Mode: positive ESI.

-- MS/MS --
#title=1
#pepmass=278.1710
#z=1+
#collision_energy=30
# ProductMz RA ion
74.060 175 C3H8NO+
86.061 134 C4H8NO+
102.055 110 C4H8NO2+
114.055 181 C5H8NO2+
120.066 1000 C4H10NO3+
130.049 55 C5H8NO3+
173.092 125 C7H13N2O3+
215.103 946 C9H15N2O4+ (C2H9NO lost)
233.113 92 C9H17N2O5+ (C2H7N lost)
Interpretation: Ion C11H24N3O5+, likely [M+NH4]+ of C11H20N2O5; structure open. Likely class: Carboxylic acids and derivatives. Confidence 0.87. Retention time: 4.7 min.

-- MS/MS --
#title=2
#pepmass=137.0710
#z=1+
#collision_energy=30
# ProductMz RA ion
92.050 28 C6H6N+ (CH3NO lost)
94.065 124 C6H8N+ (HNCO lost)
96.044 6 C5H6NO+ (C2H3N lost)
108.044 6 C6H6NO+ (CH3N lost)
110.060 12 C6H8NO+ (HCN lost)
137.071 1000 C7H9N2O+ (precursor)
Interpretation: Composition C7H9N2O+; not identified further. Likely class: Pyridines and derivatives. Confidence 1.00. Retention time: 4.7 min.

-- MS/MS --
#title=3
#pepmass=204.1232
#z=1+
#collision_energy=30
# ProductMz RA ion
60.081 213 C3H10N+
85.029 1000 C4H5O2+
145.050 164 C6H9O4+ (C3H9N lost)
204.123 571 C9H18NO4+ (precursor)
Interpretation: Composition C9H18NO4+; not identified further. Confidence 1.00. Retention time: 4.7 min.

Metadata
MS platform: Thermo Q Exactive HF hybrid Orbitrap
Study design: Mice of the genetically resistant CBA/J strain were switched for two days to a free L-amino acid diet, a casein diet or vivarium chow, without infection. Small intestinal content metabolomics asks how dietary amino acids change the gut metabolome that supports Salmonella Typhimurium colonization.
Run details: run type: pooled QC; material: Feces; chromatography: HILIC; XBridge BEH Amide (100 x 2.1mm,2.5um)
Study: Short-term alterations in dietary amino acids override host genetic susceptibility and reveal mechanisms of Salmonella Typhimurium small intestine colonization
